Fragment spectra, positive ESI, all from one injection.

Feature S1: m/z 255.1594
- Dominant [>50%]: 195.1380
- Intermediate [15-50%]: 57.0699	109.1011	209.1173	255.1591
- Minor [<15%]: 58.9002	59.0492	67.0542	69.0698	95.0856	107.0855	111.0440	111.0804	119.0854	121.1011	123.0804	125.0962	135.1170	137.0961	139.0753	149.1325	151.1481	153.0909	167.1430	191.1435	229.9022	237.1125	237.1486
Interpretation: Ion formula C14H23O4+; adduct and structure open. It comes off at 14.0 min.
Peak assignments: 255.1591: C14H23O4+ precursor; 237.1486: C14H21O3+ (H2O lost); 209.1173: C12H17O3+ (C2H6O lost); 195.1380: C12H19O2+ (C2H4O2 lost); 167.1430: C11H19O+ (C3H4O3 lost); 153.0909: C9H13O2+; 151.1481: C11H19+; 149.1325: C11H17+; 139.0753: C8H11O2+; 137.0961: C9H13O+; 125.0962: C8H13O+; 123.0804: C8H11O+; 121.1011: C9H13+; 119.0854: C9H11+; 111.0804: C7H11O+; 111.0440: C6H7O2+; 109.1011: C8H13+; 107.0855: C8H11+; 95.0856: C7H11+; 69.0698: C5H9+; 67.0542: C5H7+; 59.0492: C3H7O+; 57.0699: C4H9+

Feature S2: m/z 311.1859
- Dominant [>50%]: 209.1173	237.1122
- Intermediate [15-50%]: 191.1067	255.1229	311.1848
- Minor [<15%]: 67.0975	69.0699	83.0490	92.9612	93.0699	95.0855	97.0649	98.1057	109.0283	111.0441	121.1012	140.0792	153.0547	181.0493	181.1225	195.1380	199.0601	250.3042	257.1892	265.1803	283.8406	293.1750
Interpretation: Tentative composition C17H27O5+. It comes off at 14.0 min.
Peak assignments: 311.1848: C17H27O5+ precursor; 293.1750: C17H25O4+ (H2O lost); 265.1803: C16H25O3+ (CH2O2 lost); 255.1229: C13H19O5+ (C4H8 lost); 237.1122: C13H17O4+ (C4H10O lost); 209.1173: C12H17O3+; 199.0601: C9H11O5+; 195.1380: C12H19O2+; 191.1067: C12H15O2+; 181.1225: C11H17O2+; 181.0493: C9H9O4+; 153.0547: C8H9O3+; 121.1012: C9H13+; 111.0441: C6H7O2+; 109.0283: C6H5O2+; 97.0649: C6H9O+; 95.0855: C7H11+; 93.0699: C7H9+

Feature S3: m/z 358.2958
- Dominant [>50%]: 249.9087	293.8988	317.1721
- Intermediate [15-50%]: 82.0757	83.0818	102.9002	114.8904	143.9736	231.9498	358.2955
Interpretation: No annotation. It comes off at 14.1 min.

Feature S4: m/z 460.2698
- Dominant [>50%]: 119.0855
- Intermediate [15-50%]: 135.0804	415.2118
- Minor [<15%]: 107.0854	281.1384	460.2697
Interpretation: The ion is best explained as C26H38NO6+. It comes off at 14.1 min.
Peak assignments: 460.2697: C26H38NO6+ precursor; 415.2118: C24H31O6+ (C2H7N lost); 281.1384: C15H21O5+; 135.0804: C9H11O+; 119.0855: C9H11+; 107.0854: C8H11+

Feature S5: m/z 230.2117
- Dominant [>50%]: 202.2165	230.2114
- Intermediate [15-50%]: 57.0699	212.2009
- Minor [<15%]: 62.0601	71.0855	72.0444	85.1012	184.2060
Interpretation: C13H28NO2+; most likely C13H27NO2 as [M+H]+. No structure assigned. It comes off at 14.2 min.
Peak assignments: 230.2114: C13H28NO2+ precursor; 212.2009: C13H26NO+ (H2O lost); 202.2165: C12H28NO+ (CO lost); 184.2060: C12H26N+ (CH2O2 lost); 85.1012: C6H13+; 72.0444: C3H6NO+; 62.0601: C2H8NO+; 57.0699: C4H9+

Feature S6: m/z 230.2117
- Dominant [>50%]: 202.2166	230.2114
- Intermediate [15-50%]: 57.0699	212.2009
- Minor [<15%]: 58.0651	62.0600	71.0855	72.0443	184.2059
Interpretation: C13H28NO2+; most likely C13H27NO2 as [M+H]+. No structure assigned. It comes off at 14.2 min.
Peak assignments: 230.2114: C13H28NO2+ precursor; 212.2009: C13H26NO+ (H2O lost); 202.2166: C12H28NO+ (CO lost); 184.2059: C12H26N+ (CH2O2 lost); 72.0443: C3H6NO+; 62.0600: C2H8NO+; 57.0699: C4H9+

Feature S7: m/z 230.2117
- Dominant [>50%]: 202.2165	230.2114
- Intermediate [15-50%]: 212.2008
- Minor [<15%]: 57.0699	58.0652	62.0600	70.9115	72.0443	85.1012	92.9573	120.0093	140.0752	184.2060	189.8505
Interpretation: C13H28NO2+; most likely C13H27NO2 as [M+H]+. No structure assigned. It comes off at 14.3 min.
Peak assignments: 230.2114: C13H28NO2+ precursor; 212.2008: C13H26NO+ (H2O lost); 202.2165: C12H28NO+ (CO lost); 184.2060: C12H26N+ (CH2O2 lost); 85.1012: C6H13+; 72.0443: C3H6NO+; 62.0600: C2H8NO+; 58.0652: C3H8N+; 57.0699: C4H9+

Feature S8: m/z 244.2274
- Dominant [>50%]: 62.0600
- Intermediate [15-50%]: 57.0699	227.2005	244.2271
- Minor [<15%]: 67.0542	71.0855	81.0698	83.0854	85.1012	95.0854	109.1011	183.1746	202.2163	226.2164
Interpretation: [M+H]+ of N-lauroylethanolamine (C14H29NO2); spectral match. C(CCCCCCC)CCCC(=O)NCCO Branching and double-bond position are not determined by this spectrum. It comes off at 14.3 min.
Peak assignments: 244.2271: C14H30NO2+ precursor; 227.2005: C14H27O2+ (NH3 lost); 226.2164: C14H28NO+ (H2O lost); 183.1746: C12H23O+ (C2H7NO lost); 109.1011: C8H13+; 95.0854: C7H11+; 81.0698: C6H9+; 71.0855: C5H11+; 67.0542: C5H7+; 62.0600: C2H8NO+; 57.0699: C4H9+

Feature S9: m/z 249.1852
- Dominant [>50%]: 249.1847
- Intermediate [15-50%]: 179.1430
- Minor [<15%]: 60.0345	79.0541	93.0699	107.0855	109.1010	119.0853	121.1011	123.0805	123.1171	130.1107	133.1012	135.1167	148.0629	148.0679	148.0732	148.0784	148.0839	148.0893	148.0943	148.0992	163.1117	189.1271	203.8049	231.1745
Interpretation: Ion formula C16H25O2+; adduct and structure open. It comes off at 14.3 min.
Peak assignments: 249.1847: C16H25O2+ precursor; 231.1745: C16H23O+ (H2O lost); 189.1271: C13H17O+ (C3H8O lost); 179.1430: C12H19O+ (C4H6O lost); 163.1117: C11H15O+ (C5H10O lost); 135.1167: C10H15+; 133.1012: C10H13+; 123.1171: C9H15+; 123.0805: C8H11O+; 121.1011: C9H13+; 119.0853: C9H11+; 109.1010: C8H13+; 107.0855: C8H11+; 93.0699: C7H9+; 79.0541: C6H7+

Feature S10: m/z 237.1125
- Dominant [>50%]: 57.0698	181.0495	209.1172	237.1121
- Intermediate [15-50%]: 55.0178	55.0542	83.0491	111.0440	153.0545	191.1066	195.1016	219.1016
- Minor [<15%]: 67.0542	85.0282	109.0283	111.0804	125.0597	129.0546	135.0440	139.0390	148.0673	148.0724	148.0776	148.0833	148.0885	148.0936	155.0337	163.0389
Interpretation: Ion formula C13H17O4+; adduct and structure open. It comes off at 14.5 min.
Peak assignments: 237.1121: C13H17O4+ precursor; 219.1016: C13H15O3+ (H2O lost); 209.1172: C12H17O3+ (CO lost); 195.1016: C11H15O3+ (C2H2O lost); 191.1066: C12H15O2+ (CH2O2 lost); 181.0495: C9H9O4+ (C4H8 lost); 163.0389: C9H7O3+ (C4H10O lost); 155.0337: C7H7O4+ (C6H10 lost); 153.0545: C8H9O3+ (C5H8O lost); 139.0390: C7H7O3+ (C6H10O lost); 135.0440: C8H7O2+; 129.0546: C6H9O3+; 125.0597: C7H9O2+; 111.0804: C7H11O+; 111.0440: C6H7O2+; 109.0283: C6H5O2+; 85.0282: C4H5O2+; 83.0491: C5H7O+; 67.0542: C5H7+; 57.0698: C4H9+; 55.0542: C4H7+; 55.0178: C3H3O+

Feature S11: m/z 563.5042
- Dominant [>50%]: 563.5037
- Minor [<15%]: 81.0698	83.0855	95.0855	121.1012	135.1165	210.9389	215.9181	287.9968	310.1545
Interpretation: Ion formula C36H67O4+; adduct and structure open. Class: Glycerolipids. It comes off at 14.5 min.
Peak assignments: 563.5037: C36H67O4+ precursor; 135.1165: C10H15+; 121.1012: C9H13+; 95.0855: C7H11+; 83.0855: C6H11+; 81.0698: C6H9+

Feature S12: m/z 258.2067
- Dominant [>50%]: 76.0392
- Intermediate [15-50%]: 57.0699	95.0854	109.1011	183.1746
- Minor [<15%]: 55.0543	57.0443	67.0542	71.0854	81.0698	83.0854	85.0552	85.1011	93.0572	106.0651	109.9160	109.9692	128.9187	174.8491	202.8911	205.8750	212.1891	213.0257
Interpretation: [M+H]+ of C14H27NO3. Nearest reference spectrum N-Lauroylglycine, CCCCCCCCCCCC(=O)NCC(=O)O; the fit is partial, so an isomer is as likely. Branching and double-bond position are not determined by this spectrum. Class: Organic acids and derivatives > Carboxylic acids and derivatives. It comes off at 14.5 min.
Peak assignments: 109.1011: C8H13+; 95.0854: C7H11+; 85.1011: C6H13+; 83.0854: C6H11+; 81.0698: C6H9+; 76.0392: C2H6NO2+; 71.0854: C5H11+; 67.0542: C5H7+; 57.0699: C4H9+; 55.0543: C4H7+

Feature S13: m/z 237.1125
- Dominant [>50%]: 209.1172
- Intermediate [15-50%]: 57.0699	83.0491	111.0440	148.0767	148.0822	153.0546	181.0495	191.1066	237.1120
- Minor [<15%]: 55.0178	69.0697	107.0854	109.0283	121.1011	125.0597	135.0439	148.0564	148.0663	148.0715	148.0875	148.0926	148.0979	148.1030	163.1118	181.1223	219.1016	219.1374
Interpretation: Ion formula C13H17O4+; adduct and structure open. It comes off at 14.6 min.
Peak assignments: 237.1120: C13H17O4+ precursor; 219.1016: C13H15O3+ (H2O lost); 209.1172: C12H17O3+ (CO lost); 191.1066: C12H15O2+ (CH2O2 lost); 181.1223: C11H17O2+ (C2O2 lost); 181.0495: C9H9O4+ (C4H8 lost); 163.1118: C11H15O+ (C2H2O3 lost); 153.0546: C8H9O3+ (C5H8O lost); 135.0439: C8H7O2+; 125.0597: C7H9O2+; 121.1011: C9H13+; 111.0440: C6H7O2+; 109.0283: C6H5O2+; 107.0854: C8H11+; 83.0491: C5H7O+; 69.0697: C5H9+; 57.0699: C4H9+; 55.0178: C3H3O+

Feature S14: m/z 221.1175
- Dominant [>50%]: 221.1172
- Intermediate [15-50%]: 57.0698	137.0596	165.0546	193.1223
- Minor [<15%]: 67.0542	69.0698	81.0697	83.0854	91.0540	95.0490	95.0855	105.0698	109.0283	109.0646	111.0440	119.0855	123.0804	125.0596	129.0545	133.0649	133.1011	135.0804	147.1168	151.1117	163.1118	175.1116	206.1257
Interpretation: Ion formula C13H17O3+; adduct and structure open. It comes off at 14.6 min.
Peak assignments: 221.1172: C13H17O3+ precursor; 193.1223: C12H17O2+ (CO lost); 175.1116: C12H15O+ (CH2O2 lost); 165.0546: C9H9O3+ (C4H8 lost); 163.1118: C11H15O+ (C2H2O2 lost); 151.1117: C10H15O+ (C3H2O2 lost); 147.1168: C11H15+ (C2H2O3 lost); 137.0596: C8H9O2+ (C5H8O lost); 135.0804: C9H11O+ (C4H6O2 lost); 133.1011: C10H13+ (C3H4O3 lost); 133.0649: C9H9O+ (C4H8O2 lost); 129.0545: C6H9O3+ (C7H8 lost); 125.0596: C7H9O2+ (C6H8O lost); 123.0804: C8H11O+ (C5H6O2 lost); 119.0855: C9H11+; 111.0440: C6H7O2+; 109.0646: C7H9O+; 109.0283: C6H5O2+; 105.0698: C8H9+; 95.0855: C7H11+; 95.0490: C6H7O+; 91.0540: C7H7+; 83.0854: C6H11+; 81.0697: C6H9+; 69.0698: C5H9+; 67.0542: C5H7+; 57.0698: C4H9+

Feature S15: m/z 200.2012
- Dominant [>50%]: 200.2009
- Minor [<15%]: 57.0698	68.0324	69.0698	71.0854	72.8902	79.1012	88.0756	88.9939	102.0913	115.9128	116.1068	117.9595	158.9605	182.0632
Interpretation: C12H26NO+; most likely C12H25NO as [M+H]+. No structure assigned. It comes off at 14.7 min.
Candidates for C12H25NO [M+H]+, with the chance of each: Dodecanamide, CCCCCCCCCCCC(N)=O 36%; not listed 64%
Peak assignments: 200.2009: C12H26NO+ precursor; 116.1068: C6H14NO+ (C6H12 lost); 102.0913: C5H12NO+ (C7H14 lost); 88.0756: C4H10NO+; 71.0854: C5H11+; 69.0698: C5H9+; 57.0698: C4H9+

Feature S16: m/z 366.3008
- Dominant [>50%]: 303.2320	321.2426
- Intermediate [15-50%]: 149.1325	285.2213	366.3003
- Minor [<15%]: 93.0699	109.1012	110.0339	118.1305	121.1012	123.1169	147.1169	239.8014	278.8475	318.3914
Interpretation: Ion formula C22H40NO3+; adduct and structure open. It comes off at 14.8 min.
Peak assignments: 366.3003: C22H40NO3+ precursor; 321.2426: C20H33O3+ (C2H7N lost); 303.2320: C20H31O2+ (C2H9NO lost); 285.2213: C20H29O+ (C2H11NO2 lost); 149.1325: C11H17+; 147.1169: C11H15+; 123.1169: C9H15+; 121.1012: C9H13+; 109.1012: C8H13+; 93.0699: C7H9+

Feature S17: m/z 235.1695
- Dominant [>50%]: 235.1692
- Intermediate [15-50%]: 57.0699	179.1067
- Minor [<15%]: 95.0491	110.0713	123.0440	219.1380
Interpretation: Ion formula C15H23O2+; adduct and structure open. It comes off at 14.8 min.
Peak assignments: 235.1692: C15H23O2+ precursor; 179.1067: C11H15O2+ (C4H8 lost); 123.0440: C7H7O2+; 95.0491: C6H7O+; 57.0699: C4H9+

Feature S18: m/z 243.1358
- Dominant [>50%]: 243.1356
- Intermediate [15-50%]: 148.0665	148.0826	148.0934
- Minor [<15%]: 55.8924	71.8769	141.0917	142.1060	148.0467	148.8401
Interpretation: No confident match or formula. It comes off at 14.8 min.

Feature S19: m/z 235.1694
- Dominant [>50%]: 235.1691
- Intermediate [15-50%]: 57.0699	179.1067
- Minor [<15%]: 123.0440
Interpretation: Ion formula C15H23O2+; adduct and structure open. It comes off at 14.9 min.
Peak assignments: 235.1691: C15H23O2+ precursor; 179.1067: C11H15O2+ (C4H8 lost); 123.0440: C7H7O2+; 57.0699: C4H9+

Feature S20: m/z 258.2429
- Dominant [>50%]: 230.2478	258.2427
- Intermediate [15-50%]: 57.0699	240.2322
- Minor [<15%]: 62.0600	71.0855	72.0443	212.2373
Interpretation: C15H32NO2+; most likely C15H31NO2 as [M+H]+. No structure assigned. Class: Carboxylic acids and derivatives. It comes off at 14.9 min.
Candidates for C15H31NO2 [M+H]+, with the chance of each: CCCCCCCCCCCCN(C=O)CCO (in silico) 20%; not listed 80%
Peak assignments: 258.2427: C15H32NO2+ precursor; 240.2322: C15H30NO+ (H2O lost); 230.2478: C14H32NO+ (CO lost); 212.2373: C14H30N+ (CH2O2 lost); 72.0443: C3H6NO+; 71.0855: C5H11+; 62.0600: C2H8NO+; 57.0699: C4H9+

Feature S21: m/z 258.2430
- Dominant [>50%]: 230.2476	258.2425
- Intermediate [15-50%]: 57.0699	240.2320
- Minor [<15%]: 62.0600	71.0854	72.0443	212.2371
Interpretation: C15H32NO2+; most likely C15H31NO2 as [M+H]+. No structure assigned. Class: Carboxylic acids and derivatives. It comes off at 15.0 min.
Candidates for C15H31NO2 [M+H]+, with the chance of each: CCCCCCCCCCCCN(C=O)CCO (in silico) 20%; not listed 80%
Peak assignments: 258.2425: C15H32NO2+ precursor; 240.2320: C15H30NO+ (H2O lost); 230.2476: C14H32NO+ (CO lost); 212.2371: C14H30N+ (CH2O2 lost); 72.0443: C3H6NO+; 71.0854: C5H11+; 62.0600: C2H8NO+; 57.0699: C4H9+

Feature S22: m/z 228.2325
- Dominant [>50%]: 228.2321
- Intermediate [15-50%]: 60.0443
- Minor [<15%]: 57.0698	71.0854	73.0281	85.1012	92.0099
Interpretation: C14H30NO+; most likely C14H29NO as [M+H]+. No structure assigned. It comes off at 15.1 min.
Candidates for C14H29NO [M+H]+, with the chance of each: N-dodecylacetamide, CCCCCCCCCCCCNC(C)=O 48%; not listed 52%
Peak assignments: 228.2321: C14H30NO+ precursor; 85.1012: C6H13+; 71.0854: C5H11+; 60.0443: C2H6NO+; 57.0698: C4H9+

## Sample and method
Organism: Escherichia coli
Mass spectrometer: Orbitrap Fusion Lumos
Preparation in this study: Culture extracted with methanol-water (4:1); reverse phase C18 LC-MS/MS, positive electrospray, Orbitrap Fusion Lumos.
This injection: strain: BL21(DE3); material: bacterial culture; genotype: expressing Bifidobacterium bile salt hydrolase; treatment: taurocholic acid and glycocholic acid; method: C18 reverse phase, positive ESI, Orbitrap Fusion Lumos; bile acid set: conjugated (TG); extract: methanol-water (4:1)
Data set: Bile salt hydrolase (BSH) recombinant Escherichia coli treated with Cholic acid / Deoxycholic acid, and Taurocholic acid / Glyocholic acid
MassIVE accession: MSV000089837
